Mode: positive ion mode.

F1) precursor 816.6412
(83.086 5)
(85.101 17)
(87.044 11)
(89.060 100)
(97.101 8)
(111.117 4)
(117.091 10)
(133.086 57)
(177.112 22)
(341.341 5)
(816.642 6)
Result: C42H90NO13+; most likely C42H86O13 as [M+NH4]+. No structure assigned. Likely class: Organooxygen compounds. Estimated probability 0.97. Elutes at 6.2 min.
Candidates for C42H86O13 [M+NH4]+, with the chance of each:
30% CCCCCCCCCCCCCCCCCCOCCOCCOCCOCCOCCOCCOCCOCCOCCOCCOCCOCCO
70% not listed
Peaks:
83.086 = C6H11+
85.101 = C6H13+
87.044 = C4H7O2+
89.060 = C4H9O2+
97.101 = C7H13+
111.117 = C8H15+
117.091 = C6H13O2+
133.086 = C6H13O3+
177.112 = C8H17O4+
341.341 = C22H45O2+
816.642 = precursor

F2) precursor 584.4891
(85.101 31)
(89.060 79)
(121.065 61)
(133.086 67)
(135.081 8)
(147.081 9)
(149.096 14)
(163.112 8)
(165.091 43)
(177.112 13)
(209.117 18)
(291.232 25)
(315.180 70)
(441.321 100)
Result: C34H66NO6+; most likely C34H62O6 as [M+NH4]+. No structure assigned. Estimated probability 0.93. Elutes at 6.2 min.
Peaks:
85.101 = C6H13+
121.065 = C8H9O+
135.081 = C9H11O+
147.081 = C10H11O+
149.096 = C10H13O+
163.112 = C11H15O+
165.091 = C10H13O2+
209.117 = C12H17O3+
291.232 = C19H31O2+
315.180 = C16H27O6+
441.321 = C25H45O6+

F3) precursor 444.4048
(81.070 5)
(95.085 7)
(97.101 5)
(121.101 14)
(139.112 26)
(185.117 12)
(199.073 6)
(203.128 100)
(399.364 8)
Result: C26H54NO4+; most likely C26H50O4 as [M+NH4]+. No structure assigned. Likely class: Fatty Acyls. Estimated probability 0.96. Elutes at 6.5 min.
Candidates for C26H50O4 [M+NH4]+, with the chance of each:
27% Dioctyl sebacate, CCCCCCCCOC(=O)CCCCCCCCC(=O)OCCCCCCCC
6% dioctan-3-yl decanedioate, CCCCCC(CC)OC(=O)CCCCCCCCC(=O)OC(CC)CCCCC
5% 10-O-octan-3-yl 1-O-octyl decanedioate, CCCCCCCCOC(=O)CCCCCCCCC(=O)OC(CC)CCCCC
5% bis (2ethylhexyl) sebacate, CCCCC(CC)COC(=O)CCCCCCCCC(=O)OCC(CC)CCCC
4% dioctan-2-yl decanedioate, CCCCCCC(C)OC(=O)CCCCCCCCC(=O)OC(C)CCCCCC
53% not listed
Peaks:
81.070 = C6H9+
95.085 = C7H11+
97.101 = C7H13+
121.101 = C9H13+
139.112 = C9H15O+
185.117 = C10H17O3+
203.128 = C10H19O4+

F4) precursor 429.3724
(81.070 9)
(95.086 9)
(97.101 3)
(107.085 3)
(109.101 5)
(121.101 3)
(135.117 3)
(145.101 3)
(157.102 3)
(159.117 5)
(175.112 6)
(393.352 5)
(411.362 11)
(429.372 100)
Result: Level 3: related to the [M+H]+ ion of 7-Oxocholesterol, CC(C)CCCC(C)C1CCC2C3C(=O)C=C4CC(O)CCC4(C)C3CCC12C, with +C2H4 (+28.0313 Da). Ion C29H49O2+, neutral C29H48O2. The scaffold is a hypothesis. Elutes at 6.4 min.
Peaks:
81.070 = C6H9+
95.086 = C7H11+
97.101 = C7H13+
107.085 = C8H11+
109.101 = C8H13+
121.101 = C9H13+
135.117 = C10H15+
145.101 = C11H13+
157.102 = C12H13+
159.117 = C12H15+
175.112 = C12H15O+
393.352 = C29H45+ loss of 2 H2O
411.362 = C29H47O+ loss of H2O
429.372 = precursor

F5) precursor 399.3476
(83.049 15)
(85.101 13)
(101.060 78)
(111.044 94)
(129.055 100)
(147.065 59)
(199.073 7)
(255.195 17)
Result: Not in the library, but it fragments like Di(2-ethylhexyl) adipate (CCCCC(CC)COC(=O)CCCCC(=O)OCC(CC)CCCC) offset by +28.0313 = +C2H4. Formula C24H46O4, [M+H]+. The formula is firmer than the structure. Elutes at 6.3 min.
Peaks:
83.049 = C5H7O+
85.101 = C6H13+
101.060 = C5H9O2+
111.044 = C6H7O2+
129.055 = C6H9O3+
147.065 = C6H11O4+

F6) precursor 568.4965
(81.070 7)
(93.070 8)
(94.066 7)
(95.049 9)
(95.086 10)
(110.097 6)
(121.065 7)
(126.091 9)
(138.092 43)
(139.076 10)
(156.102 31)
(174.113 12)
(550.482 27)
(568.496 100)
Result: The ion is C34H66NO5+. Estimated probability 0.94. Elutes at 6.9 min.
Peaks:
81.070 = C6H9+
93.070 = C7H9+
94.066 = C6H8N+
95.049 = C6H7O+
95.086 = C7H11+
110.097 = C7H12N+
121.065 = C8H9O+
126.091 = C7H12NO+
138.092 = C8H12NO+
139.076 = C8H11O2+
156.102 = C8H14NO2+
174.113 = C8H16NO3+
550.482 = C34H64NO4+ loss of H2O
568.496 = precursor

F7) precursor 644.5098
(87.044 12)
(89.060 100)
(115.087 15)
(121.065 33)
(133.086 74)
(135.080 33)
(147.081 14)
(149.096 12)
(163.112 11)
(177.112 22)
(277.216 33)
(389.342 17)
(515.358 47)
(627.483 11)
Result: C36H70NO8+; most likely C36H66O8 as [M+NH4]+. No structure assigned. Estimated probability 0.97. Elutes at 6.1 min.
Candidates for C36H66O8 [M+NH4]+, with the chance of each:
8% CC(C)(C)CC(C)(C)c1ccc(OCCOCCOCCOCCOCCOCCOCCO)c(C(C)(C)CC(C)(C)C)c1 (in silico)
4% CCCCCCCCOCCOCCOCCOCCOCCOCCOCCOc1ccc(CCCCCCCC)cc1
3% CCCCCCCCOCCOCCOCCOCCOCCOCCOCCOc1ccc(C(C)(C)CC(C)(C)C)cc1 (in silico)
85% not listed
Peaks:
87.044 = C4H7O2+
121.065 = C8H9O+
135.080 = C9H11O+
147.081 = C10H11O+
149.096 = C10H13O+
163.112 = C11H15O+
277.216 = C18H29O2+
515.358 = C28H51O8+
627.483 = C36H67O8+ loss of NH3

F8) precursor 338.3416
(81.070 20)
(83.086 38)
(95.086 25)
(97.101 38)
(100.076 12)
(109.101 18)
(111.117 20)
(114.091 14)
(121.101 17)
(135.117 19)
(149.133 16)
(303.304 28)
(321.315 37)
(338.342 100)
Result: The ion is C22H44NO+. Likely class: Fatty Acyls. Possibly formed in the source. Estimated probability 1.00. Elutes at 6.2 min.
Peaks:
81.070 = C6H9+
83.086 = C6H11+
95.086 = C7H11+
97.101 = C7H13+
100.076 = C5H10NO+
109.101 = C8H13+
111.117 = C8H15+
114.091 = C6H12NO+
121.101 = C9H13+
135.117 = C10H15+
149.133 = C11H17+
303.304 = C22H39+ loss of H2O + NH3
321.315 = C22H41O+ loss of NH3
338.342 = precursor

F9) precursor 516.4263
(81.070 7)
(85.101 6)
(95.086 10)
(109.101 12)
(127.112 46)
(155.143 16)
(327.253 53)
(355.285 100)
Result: C29H58NO6+; most likely C29H54O6 as [M+NH4]+. No structure assigned. Likely class: Glycerolipids. Estimated probability 0.97. Elutes at 6.6 min.
Peaks:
81.070 = C6H9+
85.101 = C6H13+
95.086 = C7H11+
109.101 = C8H13+
127.112 = C8H15O+
155.143 = C10H19O+
327.253 = C19H35O4+
355.285 = C21H39O4+

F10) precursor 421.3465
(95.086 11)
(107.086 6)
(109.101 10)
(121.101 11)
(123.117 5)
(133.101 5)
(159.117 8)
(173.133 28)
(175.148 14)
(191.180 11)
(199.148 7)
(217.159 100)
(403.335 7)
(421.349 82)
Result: The ion is C30H45O+. Estimated probability 0.98. Elutes at 6.4 min.
Peaks:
95.086 = C7H11+
107.086 = C8H11+
109.101 = C8H13+
121.101 = C9H13+
123.117 = C9H15+
133.101 = C10H13+
159.117 = C12H15+
173.133 = C13H17+
175.148 = C13H19+
191.180 = C14H23+
199.148 = C15H19+
217.159 = C15H21O+
403.335 = C30H43+ loss of H2O
421.349 = precursor

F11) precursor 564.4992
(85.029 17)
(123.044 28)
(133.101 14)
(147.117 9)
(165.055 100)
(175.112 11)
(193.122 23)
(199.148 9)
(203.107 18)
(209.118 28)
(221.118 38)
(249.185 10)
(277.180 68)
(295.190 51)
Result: C35H66NO4+; most likely C35H62O4 as [M+NH4]+. No structure assigned. Estimated probability 0.96. Elutes at 6.6 min.
Peaks:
85.029 = C4H5O2+
123.044 = C7H7O2+
133.101 = C10H13+
147.117 = C11H15+
165.055 = C9H9O3+
175.112 = C12H15O+
193.122 = C12H17O2+
199.148 = C15H19+
203.107 = C13H15O2+
209.118 = C12H17O3+
221.118 = C13H17O3+
249.185 = C16H25O2+
277.180 = C17H25O3+
295.190 = C17H27O4+

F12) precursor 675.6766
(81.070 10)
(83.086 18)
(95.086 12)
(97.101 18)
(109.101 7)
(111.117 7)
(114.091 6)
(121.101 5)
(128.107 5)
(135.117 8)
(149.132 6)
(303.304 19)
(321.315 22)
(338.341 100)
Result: The ion is C44H87N2O2+. Likely class: Fatty Acyls. Estimated probability 0.99. Elutes at 6.2 min.
Peaks:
81.070 = C6H9+
83.086 = C6H11+
95.086 = C7H11+
97.101 = C7H13+
109.101 = C8H13+
111.117 = C8H15+
114.091 = C6H12NO+
121.101 = C9H13+
128.107 = C7H14NO+
135.117 = C10H15+
149.132 = C11H17+
303.304 = C22H39+
321.315 = C22H41O+
338.341 = C22H44NO+

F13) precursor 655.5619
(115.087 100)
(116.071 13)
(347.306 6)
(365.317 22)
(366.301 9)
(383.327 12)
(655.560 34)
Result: C38H75N2O6+; most likely C38H74N2O6 as [M+H]+. No structure assigned. Likely class: Carboxylic acids and derivatives. Estimated probability 0.98. Elutes at 6.0 min.
Candidates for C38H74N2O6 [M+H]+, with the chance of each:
9% CC(C)CCCCCCCCCCCC(CC(=O)NC(CCCN)C(=O)O)OC(=O)CC(O)CCCCCCCCCCC(C)C (in silico)
3% CC(C)CCCCCCCCCCCC(O)CC(=O)NC(CCCNC(=O)CC(O)CCCCCCCCCCC(C)C)C(=O)O (in silico)
88% not listed
Peaks:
115.087 = C5H11N2O+
116.071 = C5H10NO2+
347.306 = C22H39N2O+
365.317 = C22H41N2O2+
366.301 = C22H40NO3+
383.327 = C22H43N2O3+
655.560 = precursor

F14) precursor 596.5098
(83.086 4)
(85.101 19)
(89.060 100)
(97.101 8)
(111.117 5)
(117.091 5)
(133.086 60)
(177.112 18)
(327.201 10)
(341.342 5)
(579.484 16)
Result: C32H70NO8+; most likely C32H66O8 as [M+NH4]+. No structure assigned. Likely class: Organooxygen compounds. Estimated probability 0.97. Elutes at 6.3 min.
Candidates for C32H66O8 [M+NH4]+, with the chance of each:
51% CCCCCCCCCCCCCCCCCCOCCOCCOCCOCCOCCOCCOCCO
49% not listed
Peaks:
83.086 = C6H11+
85.101 = C6H13+
97.101 = C7H13+
111.117 = C8H15+
117.091 = C6H13O2+
327.201 = C14H31O8+
579.484 = C32H67O8+ loss of NH3

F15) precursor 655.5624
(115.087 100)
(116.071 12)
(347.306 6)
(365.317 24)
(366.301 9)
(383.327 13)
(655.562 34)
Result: C38H75N2O6+; most likely C38H74N2O6 as [M+H]+. No structure assigned. Likely class: Carboxylic acids and derivatives. Estimated probability 0.98. Elutes at 6.5 min.
Candidates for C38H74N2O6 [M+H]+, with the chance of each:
9% CC(C)CCCCCCCCCCCC(CC(=O)NC(CCCN)C(=O)O)OC(=O)CC(O)CCCCCCCCCCC(C)C (in silico)
3% CC(C)CCCCCCCCCCCC(O)CC(=O)NC(CCCNC(=O)CC(O)CCCCCCCCCCC(C)C)C(=O)O (in silico)
88% not listed
Peaks:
115.087 = C5H11N2O+
116.071 = C5H10NO2+
347.306 = C22H39N2O+
365.317 = C22H41N2O2+
366.301 = C22H40NO3+
383.327 = C22H43N2O3+
655.562 = precursor

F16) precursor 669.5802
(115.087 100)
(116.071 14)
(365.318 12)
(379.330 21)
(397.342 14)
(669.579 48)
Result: C39H77N2O6+; most likely C39H76N2O6 as [M+H]+. No structure assigned. Likely class: Carboxylic acids and derivatives. Estimated probability 0.98. Elutes at 6.8 min.
Candidates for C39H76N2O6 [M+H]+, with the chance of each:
6% CCCCCCCCCCCCCCCC(CC(=O)NC(CCCN)C(=O)O)OC(=O)CC(O)CCCCCCCCCCCCC (in silico)
4% CC(C)CCCCCCCCCCCC(O)CC(=O)OC(CCCCCCCCCCCC(C)C)CC(=O)NC(CCCN)C(=O)O (in silico)
90% not listed
Peaks:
115.087 = C5H11N2O+
116.071 = C5H10NO2+
365.318 = C22H41N2O2+
397.342 = C23H45N2O3+
669.579 = precursor

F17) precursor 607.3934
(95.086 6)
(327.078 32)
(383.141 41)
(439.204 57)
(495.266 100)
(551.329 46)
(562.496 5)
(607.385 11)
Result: C38H56O4P+; most likely C38H55O4P as [M+H]+. No structure assigned. Likely class: Organic phosphoric acids and derivatives. Estimated probability 0.96. Elutes at 6.9 min.
Candidates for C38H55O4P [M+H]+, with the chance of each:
15% CC(C)(C)c1ccc(OP(=O)(Oc2ccc(C(C)(C)C)cc2C(C)(C)C)Oc2ccc(C(C)(C)C)cc2C(C)(C)C)cc1 (in silico)
14% (2-tert-butylphenyl) bis(2,4-ditert-butylphenyl) phosphate, CC(C)(C)c1ccc(OP(=O)(Oc2ccccc2C(C)(C)C)Oc2ccc(C(C)(C)C)cc2C(C)(C)C)c(C(C)(C)C)c1
71% not listed
Peaks:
95.086 = C7H11+
327.078 = C18H16O4P+
383.141 = C22H24O4P+
439.204 = C26H32O4P+
495.266 = C30H40O4P+
551.329 = C34H48O4P+ loss of C4H8
607.385 = precursor

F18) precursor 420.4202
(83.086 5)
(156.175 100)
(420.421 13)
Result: C28H54NO+; most likely C28H53NO as [M+H]+. No structure assigned. Estimated probability 0.71. Elutes at 6.5 min.
Peaks:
83.086 = C6H11+
156.175 = C10H22N+
420.421 = precursor

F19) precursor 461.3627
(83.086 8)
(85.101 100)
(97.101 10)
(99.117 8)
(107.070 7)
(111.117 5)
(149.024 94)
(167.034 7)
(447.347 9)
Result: The ion is C29H49O4+. Estimated probability 0.99. Elutes at 6.5 min.
Peaks:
83.086 = C6H11+
85.101 = C6H13+
97.101 = C7H13+
99.117 = C7H15+
107.070 = C4H11O3+
111.117 = C8H15+
149.024 = C8H5O3+
167.034 = C8H7O4+
447.347 = C28H47O4+ loss of CH2

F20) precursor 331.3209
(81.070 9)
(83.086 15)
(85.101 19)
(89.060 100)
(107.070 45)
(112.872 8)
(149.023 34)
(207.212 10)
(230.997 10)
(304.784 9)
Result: C20H43O3+; most likely C20H42O3 as [M+H]+. No structure assigned. Estimated probability 0.94. Elutes at 6.1 min.
Candidates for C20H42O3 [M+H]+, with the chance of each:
46% 2-(2-hexadecoxyethoxy)ethanol, CCCCCCCCCCCCCCCCOCCOCCO
6% 1-O-hexadecyl-2-O-methyl-glycerol, CCCCCCCCCCCCCCCCOCC(CO)OC
48% not listed
Peaks:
81.070 = C6H9+
83.086 = C6H11+
85.101 = C6H13+
107.070 = C4H11O3+

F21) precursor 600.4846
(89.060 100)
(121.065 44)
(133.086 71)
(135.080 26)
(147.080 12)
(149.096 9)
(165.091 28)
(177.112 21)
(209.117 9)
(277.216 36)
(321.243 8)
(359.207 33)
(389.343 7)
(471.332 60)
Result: C34H66NO7+; most likely C34H62O7 as [M+NH4]+. No structure assigned. Likely class: Benzene and substituted derivatives. Estimated probability 0.99. Elutes at 6.1 min.
Candidates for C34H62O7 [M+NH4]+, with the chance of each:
6% CC(C)(C)CC(C)(C)c1ccc(OCCOCCOCCOCCOCCOCCO)c(C(C)(C)CC(C)(C)C)c1 (in silico)
5% CCCCCCCCOCCOCCOCCOCCOCCOCCOc1ccc(C(C)(C)CC(C)(C)C)cc1 (in silico)
89% not listed
Peaks:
121.065 = C8H9O+
135.080 = C9H11O+
147.080 = C10H11O+
149.096 = C10H13O+
165.091 = C10H13O2+
209.117 = C12H17O3+
277.216 = C18H29O2+
321.243 = C20H33O3+
359.207 = C18H31O7+
471.332 = C26H47O7+

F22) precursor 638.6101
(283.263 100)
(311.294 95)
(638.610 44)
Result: The ion is C40H80NO4+. Estimated probability 0.95. Elutes at 6.5 min.
Peaks:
283.263 = C18H35O2+
311.294 = C20H39O2+
638.610 = precursor

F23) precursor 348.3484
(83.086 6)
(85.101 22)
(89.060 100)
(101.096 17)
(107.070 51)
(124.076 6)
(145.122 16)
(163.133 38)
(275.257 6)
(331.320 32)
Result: C20H46NO3+; most likely C20H42O3 as [M+NH4]+. No structure assigned. Likely class: Organooxygen compounds. Estimated probability 0.94. Elutes at 6.1 min.
Candidates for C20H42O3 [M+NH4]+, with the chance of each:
44% 1-[2-(2-butoxyethoxy)ethoxy]dodecane, CCCCCCCCCCCCOCCOCCOCCCC
56% not listed
Peaks:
83.086 = C6H11+
85.101 = C6H13+
101.096 = C6H13O+
107.070 = C4H11O3+
145.122 = C8H17O2+
163.133 = C8H19O3+
275.257 = C16H35O3+ loss of C4H11N
331.320 = C20H43O3+ loss of NH3

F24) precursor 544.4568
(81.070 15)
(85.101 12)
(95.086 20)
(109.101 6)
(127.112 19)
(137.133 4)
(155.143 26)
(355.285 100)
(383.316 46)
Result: C31H62NO6+; most likely C31H58O6 as [M+NH4]+. No structure assigned. Likely class: Glycerolipids. Estimated probability 0.97. Elutes at 7.0 min.
Peaks:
81.070 = C6H9+
85.101 = C6H13+
95.086 = C7H11+
109.101 = C8H13+
127.112 = C8H15O+
137.133 = C10H17+
155.143 = C10H19O+
355.285 = C21H39O4+
383.316 = C23H43O4+

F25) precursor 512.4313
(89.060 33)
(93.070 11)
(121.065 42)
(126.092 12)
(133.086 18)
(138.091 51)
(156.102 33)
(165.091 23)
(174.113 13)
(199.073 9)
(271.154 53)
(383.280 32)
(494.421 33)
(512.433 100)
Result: The ion is C30H58NO5+. Estimated probability 1.00. Elutes at 6.0 min.
Peaks:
93.070 = C7H9+
121.065 = C8H9O+
156.102 = C8H14NO2+
165.091 = C10H13O2+
174.113 = C8H16NO3+
271.154 = C14H23O5+
383.280 = C22H39O5+
494.421 = C30H56NO4+ loss of H2O
512.433 = precursor

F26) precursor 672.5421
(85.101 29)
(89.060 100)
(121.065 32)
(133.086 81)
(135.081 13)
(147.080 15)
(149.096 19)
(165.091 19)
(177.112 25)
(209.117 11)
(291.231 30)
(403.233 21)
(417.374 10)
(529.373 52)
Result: The ion is C38H74NO8+. Estimated probability 0.95. Elutes at 6.2 min.
Peaks:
85.101 = C6H13+
121.065 = C8H9O+
135.081 = C9H11O+
147.080 = C10H11O+
149.096 = C10H13O+
165.091 = C10H13O2+
209.117 = C12H17O3+
291.231 = C19H31O2+
403.233 = C20H35O8+
529.373 = C29H53O8+

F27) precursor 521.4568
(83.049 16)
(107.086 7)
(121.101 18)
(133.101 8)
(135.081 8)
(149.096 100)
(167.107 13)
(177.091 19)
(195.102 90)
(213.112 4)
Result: Tentative composition C33H61O4+. Estimated probability 0.65. Elutes at 6.8 min.
Peaks:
83.049 = C5H7O+
107.086 = C8H11+
121.101 = C9H13+
133.101 = C10H13+
135.081 = C9H11O+
149.096 = C10H13O+
167.107 = C10H15O2+
177.091 = C11H13O2+
195.102 = C11H15O3+
213.112 = C11H17O4+

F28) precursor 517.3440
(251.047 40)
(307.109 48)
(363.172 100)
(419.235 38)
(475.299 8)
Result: C31H50O4P+; most likely C31H49O4P as [M+H]+. No structure assigned. Likely class: Organic phosphoric acids and derivatives. Estimated probability 0.92. Elutes at 6.3 min.
Candidates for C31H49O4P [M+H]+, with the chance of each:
14% CC(C)OP(=O)(Oc1ccc(C(C)(C)C)cc1C(C)(C)C)Oc1ccc(C(C)(C)C)cc1C(C)(C)C (in silico)
6% CCCOP(=O)(Oc1ccc(C(C)(C)C)cc1C(C)(C)C)Oc1ccc(C(C)(C)C)cc1C(C)(C)C (in silico)
80% not listed
Peaks:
251.047 = C12H12O4P+
307.109 = C16H20O4P+
363.172 = C20H28O4P+
419.235 = C24H36O4P+ loss of C7H14
475.299 = C28H44O4P+ loss of C3H6

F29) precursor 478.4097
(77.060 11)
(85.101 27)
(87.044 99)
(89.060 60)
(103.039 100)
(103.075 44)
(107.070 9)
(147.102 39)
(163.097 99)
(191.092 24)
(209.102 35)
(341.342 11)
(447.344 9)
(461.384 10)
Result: C26H56NO6+; most likely C26H52O6 as [M+NH4]+. No structure assigned. Estimated probability 0.99. Elutes at 6.1 min.
Candidates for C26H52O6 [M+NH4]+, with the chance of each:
23% 2-[2-[2-(2-octadecoxyethoxy)ethoxy]ethoxy]acetic acid, CCCCCCCCCCCCCCCCCCOCCOCCOCCOCC(=O)O
77% not listed
Peaks:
77.060 = C3H9O2+
85.101 = C6H13+
87.044 = C4H7O2+
103.039 = C4H7O3+
103.075 = C5H11O2+
107.070 = C4H11O3+
147.102 = C7H15O3+
163.097 = C7H15O4+
191.092 = C8H15O5+
209.102 = C8H17O6+
341.342 = C22H45O2+
461.384 = C26H53O6+ loss of NH3

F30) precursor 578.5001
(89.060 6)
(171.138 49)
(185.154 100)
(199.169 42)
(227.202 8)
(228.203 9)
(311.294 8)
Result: C32H68NO7+; most likely C32H64O7 as [M+NH4]+. No structure assigned. Likely class: Fatty Acyls. Estimated probability 0.97. Elutes at 6.5 min.
Candidates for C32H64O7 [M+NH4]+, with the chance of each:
24% CCCCCCCCCCCCCOCCOCCOCCOCCOCCOC(=O)CCCCCCCC
9% CCCCCCCCCCCCOCCOCCOCCOCCOCCOC(=O)CCCCCCCCC
67% not listed
Peaks:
171.138 = C10H19O2+
185.154 = C11H21O2+
199.169 = C12H23O2+
227.202 = C14H27O2+
311.294 = C20H39O2+

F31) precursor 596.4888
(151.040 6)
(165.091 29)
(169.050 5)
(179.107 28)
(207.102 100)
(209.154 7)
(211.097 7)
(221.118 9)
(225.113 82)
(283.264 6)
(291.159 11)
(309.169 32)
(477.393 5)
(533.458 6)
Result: C35H66NO6+; most likely C35H62O6 as [M+NH4]+. No structure assigned. Estimated probability 0.98. Elutes at 6.9 min.
Peaks:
151.040 = C8H7O3+
165.091 = C10H13O2+
169.050 = C8H9O4+
179.107 = C11H15O2+
207.102 = C12H15O3+
209.154 = C13H21O2+
211.097 = C11H15O4+
221.118 = C13H17O3+
225.113 = C12H17O4+
283.264 = C18H35O2+
291.159 = C17H23O4+
309.169 = C17H25O5+
477.393 = C30H53O4+
533.458 = C34H61O4+ loss of CH5NO2

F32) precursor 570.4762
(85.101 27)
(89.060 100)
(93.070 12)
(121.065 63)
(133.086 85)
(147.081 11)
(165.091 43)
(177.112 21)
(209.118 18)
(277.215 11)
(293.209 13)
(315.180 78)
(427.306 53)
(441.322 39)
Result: C33H64NO6+; most likely C33H60O6 as [M+NH4]+. No structure assigned. Estimated probability 0.99. Elutes at 6.1 min.
Peaks:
85.101 = C6H13+
93.070 = C7H9+
121.065 = C8H9O+
147.081 = C10H11O+
165.091 = C10H13O2+
209.118 = C12H17O3+
277.215 = C18H29O2+
315.180 = C16H27O6+
427.306 = C24H43O6+
441.322 = C25H45O6+

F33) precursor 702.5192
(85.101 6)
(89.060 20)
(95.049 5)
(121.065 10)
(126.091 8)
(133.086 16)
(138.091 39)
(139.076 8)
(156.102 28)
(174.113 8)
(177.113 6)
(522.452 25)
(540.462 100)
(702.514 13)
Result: The ion is C38H72NO10+. Likely class: Sphingolipids. Estimated probability 0.97. Elutes at 6.1 min.
Peaks:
85.101 = C6H13+
95.049 = C6H7O+
121.065 = C8H9O+
126.091 = C7H12NO+
138.091 = C8H12NO+
139.076 = C8H11O2+
156.102 = C8H14NO2+
174.113 = C8H16NO3+
522.452 = C32H60NO4+
540.462 = C32H62NO5+
702.514 = precursor

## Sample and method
Species: Amycolatopsis
Instrument: Q-Exactive
Preparation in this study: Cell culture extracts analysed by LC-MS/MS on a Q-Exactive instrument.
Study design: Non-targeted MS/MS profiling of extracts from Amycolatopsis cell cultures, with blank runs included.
Material: cell culture extract
Method: Q-Exactive LC-MS/MS
Title: Amycolatopsis Extracts
Keywords: Amycolatopsis, LC-MS/MS, extracts
MassIVE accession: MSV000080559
